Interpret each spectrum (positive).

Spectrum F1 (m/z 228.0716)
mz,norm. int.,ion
101.023,999,C4H5O3+
86.097,403,
129.018,369,C5H5O4+
84.081,304,
85.028,276,C4H5O2+
210.113,273,
73.029,270,C3H5O2+
147.029,256,C5H7O5+
155.046,239,
211.108,148,
164.071,141,
111.008,139,C5H3O3+
182.096,129,
173.972,109,
119.034,109,C4H7O4+
100.112,108,
210.076,106,
72.045,105,
193.034,101,C6H9O7+
141.103,100,
72.081,100,
116.107,96,
What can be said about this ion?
Ion formula C6H14NO8+; adduct and structure open. (p = 1.00). Elutes at 185 s.

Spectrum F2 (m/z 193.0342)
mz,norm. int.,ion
101.023,999,C4H5O3+
73.029,588,C3H5O2+
111.008,236,C5H3O3+
83.013,230,C4H3O2+
129.018,224,C5H5O4+
119.034,53,C4H7O4+
147.029,42,C5H7O5+
85.029,41,C4H5O2+
Annotation?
Ion formula C6H9O7+; adduct and structure open. May be an in-source fragment. (p = 1.00). Elutes at 181 s.

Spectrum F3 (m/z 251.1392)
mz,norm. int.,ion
130.050,999,C5H8NO3+
122.096,961,C8H12N+
251.139,349,C13H19N2O3+ precursor
85.029,202,C4H5O2+
234.113,145,C13H16NO3+
84.045,129,C4H6NO+
102.055,121,C4H8NO2+
151.075,51,C9H11O2+
136.062,46,
What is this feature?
C13H19N2O3+; most likely C13H18N2O3 as [M+H]+. No structure assigned. (p = 0.84). Elutes at 151 s.

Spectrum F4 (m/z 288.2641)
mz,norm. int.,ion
288.264,999,C15H34N3O2+ precursor
271.238,226,C15H31N2O2+
112.112,190,C7H14N+
196.170,171,C12H22NO+
214.180,159,C12H24NO2+
84.081,101,C5H10N+
72.081,99,C4H10N+
253.227,61,C15H29N2O+
125.096,50,C8H13O+
242.060,45,
97.101,39,
161.961,39,
144.958,37,
129.139,34,C7H17N2+
270.254,32,C15H32N3O+
155.974,26,
185.961,25,
231.207,24,C12H27N2O2+
154.123,24,
98.060,21,C5H8NO+
185.038,20,
200.165,20,C11H22NO2+
Best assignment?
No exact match. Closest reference: 3-hydroxylauroyl spermidine, CCCCCCCCCC(O)CC(=O)NCCCCNCCCN ([M+H]+ 344.3272), shifted by -56.0626 (-C4H8). 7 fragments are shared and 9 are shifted. Formula C15H33N3O2, [M+H]+. The link is tentative. Elutes at 215 s.

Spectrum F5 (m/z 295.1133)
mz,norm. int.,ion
130.050,999,C5H8NO3+
190.049,561,
295.113,424,C10H19N2O8+ precursor
84.044,342,C4H6NO+
199.054,270,
85.028,267,C4H5O2+
102.055,228,C4H8NO2+
73.029,185,C3H5O2+
184.060,155,C8H10NO4+
166.071,153,C5H12NO5+
242.065,150,C10H12NO6+
212.055,149,C9H10NO5+
249.108,143,C9H17N2O6+
196.060,130,C9H10NO4+
126.055,126,C6H8NO2+
155.028,120,
148.060,111,C5H10NO4+
147.076,110,C5H11N2O3+
186.076,105,C8H12NO4+
97.028,97,C5H5O2+
150.055,94,C8H8NO2+
178.050,91,C9H8NO3+
What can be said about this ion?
Ion formula C10H19N2O8+; adduct and structure open. (p = 0.99). Elutes at 194 s.

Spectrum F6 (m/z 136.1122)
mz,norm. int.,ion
91.054,999,C7H7+
136.112,133,C9H14N+ precursor
Annotation?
Ion formula C9H14N+; adduct and structure open. Likely class: Benzene and substituted derivatives. (p = 1.00). Elutes at 173 s.

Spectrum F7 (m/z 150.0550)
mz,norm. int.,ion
150.055,999,C8H8NO2+ precursor
94.065,535,C6H8N+
122.060,373,C7H8NO+
106.065,162,C7H8N+
122.019,109,
91.054,43,C7H7+
116.966,40,
84.081,40,
95.049,39,C6H7O+
105.963,38,
99.003,35,
90.903,28,
119.049,27,
127.117,26,
79.054,26,C6H7+
125.961,25,
132.102,21,
126.961,18,
95.086,16,
72.937,16,
What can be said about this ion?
Ion formula C8H8NO2+; adduct and structure open. Likely class: Pyridines and derivatives. (p = 1.00). Elutes at 136 s.
Ranked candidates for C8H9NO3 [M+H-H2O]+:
- 30% Pyridoxal, Cc1ncc(CO)c(C=O)c1O
- 70% not listed

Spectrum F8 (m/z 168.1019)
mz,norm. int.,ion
151.076,999,C9H11O2+
119.049,266,C8H7O+
91.054,254,C7H7+
126.055,150,C6H8NO2+
138.055,109,C7H8NO2+
96.044,83,C5H6NO+
168.102,83,C9H14NO2+ precursor
150.055,69,
95.049,67,C6H7O+
98.060,54,C5H8NO+
144.958,46,
116.966,45,
122.060,44,C7H8NO+
140.070,38,
137.060,33,
94.065,33,
139.982,33,
108.045,32,
150.092,31,
Which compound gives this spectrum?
C9H14NO2+; most likely C9H13NO2 as [M+H]+. No structure assigned. (p = 0.96). Elutes at 139 s.
Ranked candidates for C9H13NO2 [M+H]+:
- 44% 5-(2-Aminoethyl)-2-methoxyphenol, COc1ccc(CCN)cc1O
- 6% 3-methoxytyramine, COc1cc(CCN)ccc1O
- 50% not listed

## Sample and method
Source: Solanum lycopersicum
Instrument: Q Exactive
Preparation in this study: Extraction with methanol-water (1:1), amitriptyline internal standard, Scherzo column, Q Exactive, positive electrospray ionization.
This injection: material: Seedling; time: 24h; method: Scherzo column, positive ESI, Q Exactive; extract: methanol-water (1:1)
Project: Tomato Endophyte Positive Mode
